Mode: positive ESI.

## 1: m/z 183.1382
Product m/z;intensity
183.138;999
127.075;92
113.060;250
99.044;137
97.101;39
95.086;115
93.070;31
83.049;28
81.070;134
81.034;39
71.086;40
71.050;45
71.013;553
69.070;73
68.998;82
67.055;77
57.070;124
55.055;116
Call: Composition C11H19O2+; not identified further. Estimated probability 1.00. tR 6.9 min.
Fragment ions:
  55.055 C4H7+
  57.070 C4H9+
  67.055 C5H7+
  68.998 C3HO2+
  69.070 C5H9+
  71.013 C3H3O2+
  71.050 C4H7O+
  71.086 C5H11+
  81.034 C5H5O+
  81.070 C6H9+
  83.049 C5H7O+
  93.070 C7H9+ (loss of C4H10O2)
  95.086 C7H11+ (loss of C4H8O2)
  97.101 C7H13+ (loss of C4H6O2)
  99.044 C5H7O2+ (loss of C6H12)
  113.060 C6H9O2+ (loss of C5H10)
  127.075 C7H11O2+ (loss of C4H8)
  183.138 precursor

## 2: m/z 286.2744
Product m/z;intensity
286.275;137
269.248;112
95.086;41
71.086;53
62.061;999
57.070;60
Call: Neutral formula C17H35NO2 ([M+H]+); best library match Pentadecanoyl Ethanolamide, SMILES CCCCCCCCCCCCCCC(=O)NCCO. Shorthand NAE 15:0. Chain isomers are possible. (Organic nitrogen compounds > Organonitrogen compounds). tR 6.8 min.
Fragment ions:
  57.070 C4H9+
  62.061 C2H8NO+
  71.086 C5H11+
  95.086 C7H11+
  269.248 C17H33O2+ (loss of NH3)
  286.275 precursor

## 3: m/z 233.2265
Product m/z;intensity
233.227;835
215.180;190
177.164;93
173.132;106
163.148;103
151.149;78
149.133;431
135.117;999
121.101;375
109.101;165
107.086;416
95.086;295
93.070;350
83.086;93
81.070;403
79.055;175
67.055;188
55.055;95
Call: Composition C17H29+; not identified further. Estimated probability 1.00. tR 6.6 min.
Fragment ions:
  55.055 C4H7+
  67.055 C5H7+
  79.055 C6H7+
  81.070 C6H9+
  83.086 C6H11+
  93.070 C7H9+
  95.086 C7H11+
  107.086 C8H11+
  109.101 C8H13+
  121.101 C9H13+
  135.117 C10H15+ (loss of C7H14)
  149.133 C11H17+ (loss of C6H12)
  151.149 C11H19+ (loss of C6H10)
  163.148 C12H19+ (loss of C5H10)
  177.164 C13H21+ (loss of C4H8)
  233.227 precursor

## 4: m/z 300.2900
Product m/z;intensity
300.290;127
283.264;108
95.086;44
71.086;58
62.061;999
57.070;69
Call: [M+H]+ of Palmitoylethanolamide (C18H37NO2); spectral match. CCCCCCCCCCCCCCCC(=O)NCCO Branching and double-bond position are not determined by this spectrum. Class: Carboximidic acids and derivatives. tR 7.3 min.
Fragment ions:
  57.070 C4H9+
  62.061 C2H8NO+
  71.086 C5H11+
  95.086 C7H11+
  283.264 C18H35O2+ (loss of NH3)
  300.290 precursor

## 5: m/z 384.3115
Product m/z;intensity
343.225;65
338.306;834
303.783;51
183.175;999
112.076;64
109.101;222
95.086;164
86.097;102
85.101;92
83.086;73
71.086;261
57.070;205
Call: Composition C22H42NO4+; not identified further. Class: Carboxylic acids and derivatives. Estimated probability 0.98. tR 7.6 min.
Fragment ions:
  57.070 C4H9+
  71.086 C5H11+
  83.086 C6H11+
  85.101 C6H13+
  86.097 C5H12N+
  95.086 C7H11+
  109.101 C8H13+
  112.076 C6H10NO+
  183.175 C12H23O+
  338.306 C21H40NO2+ (loss of CH2O2)

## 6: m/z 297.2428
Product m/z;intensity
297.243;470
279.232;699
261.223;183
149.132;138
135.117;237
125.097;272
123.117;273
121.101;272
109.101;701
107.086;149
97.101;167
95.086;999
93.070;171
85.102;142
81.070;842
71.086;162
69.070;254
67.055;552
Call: Composition C18H33O3+; not identified further. Estimated probability 1.00. tR 6.8 min.
Fragment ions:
  67.055 C5H7+
  69.070 C5H9+
  71.086 C5H11+
  81.070 C6H9+
  85.102 C6H13+
  93.070 C7H9+
  95.086 C7H11+
  97.101 C7H13+
  107.086 C8H11+
  109.101 C8H13+
  121.101 C9H13+
  123.117 C9H15+
  125.097 C8H13O+
  135.117 C10H15+
  149.132 C11H17+
  261.223 C18H29O+ (loss of 2 H2O)
  279.232 C18H31O2+ (loss of H2O)
  297.243 precursor

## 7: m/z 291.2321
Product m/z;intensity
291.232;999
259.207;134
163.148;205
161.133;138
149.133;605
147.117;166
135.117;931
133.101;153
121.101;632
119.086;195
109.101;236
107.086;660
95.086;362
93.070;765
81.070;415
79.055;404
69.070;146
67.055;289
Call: Composition C19H31O2+; not identified further. Class: Fatty Acyls. Estimated probability 1.00. tR 6.9 min.
Fragment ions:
  67.055 C5H7+
  69.070 C5H9+
  79.055 C6H7+
  81.070 C6H9+
  93.070 C7H9+
  95.086 C7H11+
  107.086 C8H11+
  109.101 C8H13+
  119.086 C9H11+
  121.101 C9H13+
  133.101 C10H13+
  135.117 C10H15+
  147.117 C11H15+
  149.133 C11H17+
  161.133 C12H17+
  163.148 C12H19+
  259.207 C18H27O+ (loss of CH4O)
  291.232 precursor

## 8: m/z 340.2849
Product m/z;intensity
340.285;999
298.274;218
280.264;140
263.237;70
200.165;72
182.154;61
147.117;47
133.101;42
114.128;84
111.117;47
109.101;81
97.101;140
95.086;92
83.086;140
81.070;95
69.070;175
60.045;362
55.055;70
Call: Composition C20H38NO3+; not identified further. Estimated probability 1.00. tR 7.2 min.
Fragment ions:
  55.055 C4H7+
  60.045 C2H6NO+
  69.070 C5H9+
  81.070 C6H9+
  83.086 C6H11+
  95.086 C7H11+
  97.101 C7H13+
  109.101 C8H13+
  111.117 C8H15+
  114.128 C7H16N+
  133.101 C10H13+
  147.117 C11H15+
  182.154 C11H20NO+
  200.165 C11H22NO2+
  263.237 C18H31O+ (loss of C2H7NO2)
  280.264 C18H34NO+ (loss of C2H4O2)
  298.274 C18H36NO2+ (loss of C2H2O)
  340.285 precursor

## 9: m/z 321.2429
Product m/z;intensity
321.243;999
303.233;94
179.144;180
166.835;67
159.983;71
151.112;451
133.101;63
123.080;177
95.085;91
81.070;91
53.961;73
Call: Composition C20H33O3+; not identified further. Estimated probability 0.99. tR 7.8 min.
Fragment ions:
  81.070 C6H9+
  95.085 C7H11+
  123.080 C8H11O+
  133.101 C10H13+
  151.112 C10H15O+
  179.144 C12H19O+
  303.233 C20H31O2+ (loss of H2O)
  321.243 precursor

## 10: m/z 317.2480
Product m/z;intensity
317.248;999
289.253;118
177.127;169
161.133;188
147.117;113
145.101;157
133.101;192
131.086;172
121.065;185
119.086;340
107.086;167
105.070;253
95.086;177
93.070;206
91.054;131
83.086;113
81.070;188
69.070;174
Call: Composition C21H33O2+; not identified further. Estimated probability 0.99. tR 6.8 min.
Fragment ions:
  69.070 C5H9+
  81.070 C6H9+
  83.086 C6H11+
  91.054 C7H7+
  93.070 C7H9+
  95.086 C7H11+
  105.070 C8H9+
  107.086 C8H11+
  119.086 C9H11+
  121.065 C8H9O+
  131.086 C10H11+
  133.101 C10H13+
  145.101 C11H13+
  147.117 C11H15+
  161.133 C12H17+
  177.127 C12H17O+
  289.253 C20H33O+ (loss of CO)
  317.248 precursor

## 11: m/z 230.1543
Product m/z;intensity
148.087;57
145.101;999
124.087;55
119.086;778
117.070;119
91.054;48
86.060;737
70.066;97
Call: Composition C15H20NO+; not identified further. Estimated probability 0.99. tR 7.4 min.
Fragment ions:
  70.066 C4H8N+
  86.060 C4H8NO+
  91.054 C7H7+
  117.070 C9H9+
  119.086 C9H11+
  145.101 C11H13+ (loss of C4H7NO)

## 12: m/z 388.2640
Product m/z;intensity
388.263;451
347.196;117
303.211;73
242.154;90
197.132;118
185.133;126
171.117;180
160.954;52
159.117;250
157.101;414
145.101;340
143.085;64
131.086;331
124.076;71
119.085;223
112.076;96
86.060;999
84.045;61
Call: Composition C27H34NO+; not identified further. Estimated probability 0.96. tR 7.5 min.
Fragment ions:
  84.045 C4H6NO+
  86.060 C4H8NO+
  112.076 C6H10NO+
  119.085 C9H11+
  124.076 C7H10NO+
  131.086 C10H11+
  143.085 C11H11+
  145.101 C11H13+
  157.101 C12H13+
  159.117 C12H15+
  171.117 C13H15+
  185.133 C14H17+
  197.132 C15H17+
  242.154 C16H20NO+
  303.211 C23H27+ (loss of C4H7NO)
  388.263 precursor

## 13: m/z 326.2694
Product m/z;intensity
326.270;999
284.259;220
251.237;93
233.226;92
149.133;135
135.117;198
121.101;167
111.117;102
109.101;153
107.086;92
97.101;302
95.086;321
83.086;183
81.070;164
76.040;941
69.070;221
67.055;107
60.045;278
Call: Composition C19H36NO3+; not identified further. Class: Carboxylic acids and derivatives. Estimated probability 1.00. tR 6.8 min.
Fragment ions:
  60.045 C2H6NO+
  67.055 C5H7+
  69.070 C5H9+
  76.040 C2H6NO2+
  81.070 C6H9+
  83.086 C6H11+
  95.086 C7H11+
  97.101 C7H13+
  107.086 C8H11+
  109.101 C8H13+
  111.117 C8H15+
  121.101 C9H13+
  135.117 C10H15+
  149.133 C11H17+
  233.226 C17H29+ (loss of C2H7NO3)
  251.237 C17H31O+ (loss of C2H5NO2)
  284.259 C17H34NO2+ (loss of C2H2O)
  326.270 precursor

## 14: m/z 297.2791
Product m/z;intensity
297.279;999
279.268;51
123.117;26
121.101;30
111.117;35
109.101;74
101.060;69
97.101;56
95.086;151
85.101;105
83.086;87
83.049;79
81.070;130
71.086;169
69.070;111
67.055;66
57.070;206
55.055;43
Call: Composition C19H37O2+; not identified further. Estimated probability 1.00. tR 7.3 min.
Fragment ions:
  55.055 C4H7+
  57.070 C4H9+
  67.055 C5H7+
  69.070 C5H9+
  71.086 C5H11+
  81.070 C6H9+
  83.049 C5H7O+
  83.086 C6H11+
  85.101 C6H13+
  95.086 C7H11+
  97.101 C7H13+
  101.060 C5H9O2+
  109.101 C8H13+
  111.117 C8H15+
  121.101 C9H13+
  123.117 C9H15+
  279.268 C19H35O+ (loss of H2O)
  297.279 precursor

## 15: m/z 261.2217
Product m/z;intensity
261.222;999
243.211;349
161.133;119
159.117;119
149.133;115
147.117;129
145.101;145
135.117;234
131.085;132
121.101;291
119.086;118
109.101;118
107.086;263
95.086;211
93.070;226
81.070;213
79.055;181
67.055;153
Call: Composition C18H29O+; not identified further. Estimated probability 1.00. tR 6.8 min.
Fragment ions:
  67.055 C5H7+
  79.055 C6H7+
  81.070 C6H9+
  93.070 C7H9+
  95.086 C7H11+
  107.086 C8H11+
  109.101 C8H13+
  119.086 C9H11+
  121.101 C9H13+
  131.085 C10H11+
  135.117 C10H15+
  145.101 C11H13+
  147.117 C11H15+
  149.133 C11H17+
  159.117 C12H15+
  161.133 C12H17+
  243.211 C18H27+ (loss of H2O)
  261.222 precursor

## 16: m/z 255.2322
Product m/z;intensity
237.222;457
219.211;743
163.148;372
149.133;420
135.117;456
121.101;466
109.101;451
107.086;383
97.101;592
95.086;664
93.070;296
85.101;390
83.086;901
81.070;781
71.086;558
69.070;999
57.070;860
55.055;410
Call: Composition C16H31O2+; not identified further. Class: Fatty Acyls. Estimated probability 1.00. tR 7.7 min.
Fragment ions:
  55.055 C4H7+
  57.070 C4H9+
  69.070 C5H9+
  71.086 C5H11+
  81.070 C6H9+
  83.086 C6H11+
  85.101 C6H13+
  93.070 C7H9+
  95.086 C7H11+
  97.101 C7H13+
  107.086 C8H11+
  109.101 C8H13+
  121.101 C9H13+
  135.117 C10H15+
  219.211 C16H27+ (loss of 2 H2O)
  237.222 C16H29O+ (loss of H2O)

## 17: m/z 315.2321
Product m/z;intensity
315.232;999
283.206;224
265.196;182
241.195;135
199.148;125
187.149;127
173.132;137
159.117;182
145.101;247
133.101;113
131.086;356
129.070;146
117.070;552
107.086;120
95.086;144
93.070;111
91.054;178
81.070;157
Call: Composition C21H31O2+; not identified further. Estimated probability 1.00. tR 6.9 min.
Fragment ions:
  81.070 C6H9+
  91.054 C7H7+
  93.070 C7H9+
  95.086 C7H11+
  107.086 C8H11+
  117.070 C9H9+
  129.070 C10H9+
  131.086 C10H11+
  133.101 C10H13+
  145.101 C11H13+
  159.117 C12H15+
  173.132 C13H17+
  187.149 C14H19+
  199.148 C15H19+
  241.195 C18H25+ (loss of C3H6O2)
  265.196 C20H25+ (loss of CH6O2)
  283.206 C20H27O+ (loss of CH4O)
  315.232 precursor

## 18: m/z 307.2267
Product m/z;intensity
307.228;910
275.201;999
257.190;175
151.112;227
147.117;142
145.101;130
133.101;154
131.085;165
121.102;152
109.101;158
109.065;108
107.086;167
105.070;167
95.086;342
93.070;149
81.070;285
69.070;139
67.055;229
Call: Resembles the [M+H-2H2O]+ spectrum of FA 18:2;O3 (m/z 293.2111); the precursor differs by +CH2. Ion formula C19H31O3+. Likely change: one more CH2 (methylated form or homolog). The link is tentative. tR 6.9 min.
Fragment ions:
  67.055 C5H7+
  69.070 C5H9+
  81.070 C6H9+
  93.070 C7H9+
  95.086 C7H11+
  105.070 C8H9+
  107.086 C8H11+
  109.065 C7H9O+
  109.101 C8H13+
  121.102 C9H13+
  131.085 C10H11+
  133.101 C10H13+
  145.101 C11H13+
  147.117 C11H15+
  151.112 C10H15O+
  257.190 C18H25O+ (loss of CH6O2)
  275.201 C18H27O2+ (loss of CH4O)
  307.228 precursor

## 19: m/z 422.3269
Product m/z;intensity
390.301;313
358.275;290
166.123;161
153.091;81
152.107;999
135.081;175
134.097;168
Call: Composition C25H44NO4+; not identified further. Estimated probability 0.97. tR 7.0 min.
Fragment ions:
  134.097 C9H12N+
  135.081 C9H11O+
  152.107 C9H14NO+
  153.091 C9H13O2+
  166.123 C10H16NO+
  358.275 C23H36NO2+ (loss of C2H8O2)
  390.301 C24H40NO3+ (loss of CH4O)

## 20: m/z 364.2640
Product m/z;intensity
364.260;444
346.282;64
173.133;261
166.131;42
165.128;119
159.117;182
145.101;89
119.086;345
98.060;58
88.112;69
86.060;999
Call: Composition C25H34NO+; not identified further. Estimated probability 0.96. tR 7.4 min.
Fragment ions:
  86.060 C4H8NO+
  88.112 C5H14N+
  98.060 C5H8NO+
  119.086 C9H11+
  145.101 C11H13+
  159.117 C12H15+
  165.128 C11H17O+
  173.133 C13H17+
  364.260 precursor

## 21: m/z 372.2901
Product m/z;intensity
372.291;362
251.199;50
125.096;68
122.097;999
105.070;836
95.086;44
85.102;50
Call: Ion formula probably C24H38NO2+. Estimated probability 0.85. tR 6.9 min.
Structure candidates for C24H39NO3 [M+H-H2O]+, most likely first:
  O=C(O)CCCCCCCCCCCCCCC(=O)NCCc1ccccc1 (in silico): 0.12
  none of these: 0.88
Fragment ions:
  85.102 C6H13+
  95.086 C7H11+
  105.070 C8H9+
  122.097 C8H12N+
  125.096 C8H13O+
  372.291 precursor

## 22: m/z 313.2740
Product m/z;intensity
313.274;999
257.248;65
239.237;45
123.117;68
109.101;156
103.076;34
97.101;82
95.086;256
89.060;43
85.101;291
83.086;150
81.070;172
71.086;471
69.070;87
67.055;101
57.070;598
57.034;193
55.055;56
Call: Composition C19H37O3+; not identified further. Class: Glycerolipids. Estimated probability 1.00. tR 6.7 min.
Fragment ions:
  55.055 C4H7+
  57.034 C3H5O+
  57.070 C4H9+
  67.055 C5H7+
  69.070 C5H9+
  71.086 C5H11+
  81.070 C6H9+
  83.086 C6H11+
  85.101 C6H13+
  95.086 C7H11+
  97.101 C7H13+
  103.076 C5H11O2+
  109.101 C8H13+
  123.117 C9H15+
  239.237 C16H31O+ (loss of C3H6O2)
  257.248 C16H33O2+ (loss of C3H4O)
  313.274 precursor

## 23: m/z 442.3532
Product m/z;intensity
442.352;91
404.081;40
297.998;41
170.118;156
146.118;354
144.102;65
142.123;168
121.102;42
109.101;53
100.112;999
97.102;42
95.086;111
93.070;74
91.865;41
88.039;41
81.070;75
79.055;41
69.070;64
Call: Ion formula probably C25H48NO5+. Estimated probability 0.90. tR 7.6 min.
Fragment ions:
  69.070 C5H9+
  79.055 C6H7+
  81.070 C6H9+
  88.039 C3H6NO2+
  93.070 C7H9+
  95.086 C7H11+
  97.102 C7H13+
  100.112 C6H14N+
  109.101 C8H13+
  121.102 C9H13+
  142.123 C8H16NO+
  144.102 C7H14NO2+
  146.118 C7H16NO2+
  170.118 C9H16NO2+
  442.352 precursor

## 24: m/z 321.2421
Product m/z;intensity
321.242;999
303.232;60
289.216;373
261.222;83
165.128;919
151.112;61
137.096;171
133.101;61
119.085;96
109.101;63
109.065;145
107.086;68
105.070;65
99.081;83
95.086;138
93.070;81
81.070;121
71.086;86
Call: Composition C20H33O3+; not identified further. Estimated probability 0.92. tR 7.1 min.
Structure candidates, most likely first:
  methyl (E)-9-(3-methyl-5-pentylfuran-2-yl)non-8-enoate, CCCCCc1cc(C)c(C=CCCCCCCC(=O)OC)o1 as [M+H]+: 0.27
  methyl 9-hydroxy-9-(3-methyl-5-pentylfuran-2-yl)nonanoate, CCCCCc1cc(C)c(C(O)CCCCCCCC(=O)OC)o1 as [M+H-H2O]+: 0.06
  none of these: 0.67
Fragment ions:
  71.086 C5H11+
  81.070 C6H9+
  93.070 C7H9+
  95.086 C7H11+
  99.081 C6H11O+
  105.070 C8H9+
  107.086 C8H11+
  109.065 C7H9O+
  109.101 C8H13+
  119.085 C9H11+
  133.101 C10H13+
  137.096 C9H13O+
  151.112 C10H15O+
  165.128 C11H17O+
  261.222 C18H29O+ (loss of C2H4O2)
  289.216 C19H29O2+ (loss of CH4O)
  303.232 C20H31O2+ (loss of H2O)
  321.242 precursor

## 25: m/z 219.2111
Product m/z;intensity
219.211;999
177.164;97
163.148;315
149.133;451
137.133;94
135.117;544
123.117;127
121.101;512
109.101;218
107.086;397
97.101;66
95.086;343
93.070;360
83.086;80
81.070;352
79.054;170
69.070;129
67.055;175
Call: Composition C16H27+; not identified further. Estimated probability 1.00. tR 7.7 min.
Fragment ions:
  67.055 C5H7+
  69.070 C5H9+
  79.054 C6H7+
  81.070 C6H9+
  83.086 C6H11+
  93.070 C7H9+
  95.086 C7H11+
  97.101 C7H13+
  107.086 C8H11+
  109.101 C8H13+
  121.101 C9H13+ (loss of C7H14)
  123.117 C9H15+ (loss of C7H12)
  135.117 C10H15+ (loss of C6H12)
  137.133 C10H17+ (loss of C6H10)
  149.133 C11H17+ (loss of C5H10)
  163.148 C12H19+ (loss of C4H8)
  177.164 C13H21+ (loss of C3H6)
  219.211 precursor

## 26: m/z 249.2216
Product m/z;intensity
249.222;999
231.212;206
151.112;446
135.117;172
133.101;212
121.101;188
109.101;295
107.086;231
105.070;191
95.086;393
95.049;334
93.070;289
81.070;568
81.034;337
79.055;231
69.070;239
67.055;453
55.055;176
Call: Composition C17H29O+; not identified further. Estimated probability 1.00. tR 6.6 min.
Fragment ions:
  55.055 C4H7+
  67.055 C5H7+
  69.070 C5H9+
  79.055 C6H7+
  81.034 C5H5O+
  81.070 C6H9+
  93.070 C7H9+
  95.049 C6H7O+
  95.086 C7H11+
  105.070 C8H9+
  107.086 C8H11+
  109.101 C8H13+
  121.101 C9H13+
  133.101 C10H13+
  135.117 C10H15+
  151.112 C10H15O+ (loss of C7H14)
  231.212 C17H27+ (loss of H2O)
  249.222 precursor

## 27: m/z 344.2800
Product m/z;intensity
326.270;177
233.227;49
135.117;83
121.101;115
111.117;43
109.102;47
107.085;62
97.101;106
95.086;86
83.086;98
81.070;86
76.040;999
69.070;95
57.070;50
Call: Composition C19H38NO4+; not identified further. Class: Carboxylic acids and derivatives. Estimated probability 1.00. tR 6.8 min.
Fragment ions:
  57.070 C4H9+
  69.070 C5H9+
  76.040 C2H6NO2+
  81.070 C6H9+
  83.086 C6H11+
  95.086 C7H11+
  97.101 C7H13+
  107.085 C8H11+
  109.102 C8H13+
  111.117 C8H15+
  121.101 C9H13+
  135.117 C10H15+
  233.227 C17H29+
  326.270 C19H36NO3+ (loss of H2O)

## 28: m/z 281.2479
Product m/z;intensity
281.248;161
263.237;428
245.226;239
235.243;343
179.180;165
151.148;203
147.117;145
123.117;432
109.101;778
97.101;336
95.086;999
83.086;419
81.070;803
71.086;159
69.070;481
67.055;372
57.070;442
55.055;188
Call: Composition C18H33O2+; not identified further. Estimated probability 1.00. tR 7.2 min.
Fragment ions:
  55.055 C4H7+
  57.070 C4H9+
  67.055 C5H7+
  69.070 C5H9+
  71.086 C5H11+
  81.070 C6H9+
  83.086 C6H11+
  95.086 C7H11+
  97.101 C7H13+
  109.101 C8H13+
  123.117 C9H15+
  147.117 C11H15+
  151.148 C11H19+
  179.180 C13H23+
  235.243 C17H31+ (loss of CH2O2)
  245.226 C18H29+ (loss of 2 H2O)
  263.237 C18H31O+ (loss of H2O)
  281.248 precursor

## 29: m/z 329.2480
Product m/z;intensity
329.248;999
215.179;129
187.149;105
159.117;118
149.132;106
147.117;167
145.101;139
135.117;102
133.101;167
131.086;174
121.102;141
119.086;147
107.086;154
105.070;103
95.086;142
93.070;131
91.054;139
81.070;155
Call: Composition C22H33O2+; not identified further. Class: Fatty Acyls. Estimated probability 1.00. tR 7.8 min.
Fragment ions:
  81.070 C6H9+
  91.054 C7H7+
  93.070 C7H9+
  95.086 C7H11+
  105.070 C8H9+
  107.086 C8H11+
  119.086 C9H11+
  121.102 C9H13+
  131.086 C10H11+
  133.101 C10H13+
  135.117 C10H15+
  145.101 C11H13+
  147.117 C11H15+
  149.132 C11H17+
  159.117 C12H15+
  187.149 C14H19+
  215.179 C16H23+
  329.248 precursor

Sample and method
Source given for the study: environmental samples
MS platform: Q Exactive
Preparation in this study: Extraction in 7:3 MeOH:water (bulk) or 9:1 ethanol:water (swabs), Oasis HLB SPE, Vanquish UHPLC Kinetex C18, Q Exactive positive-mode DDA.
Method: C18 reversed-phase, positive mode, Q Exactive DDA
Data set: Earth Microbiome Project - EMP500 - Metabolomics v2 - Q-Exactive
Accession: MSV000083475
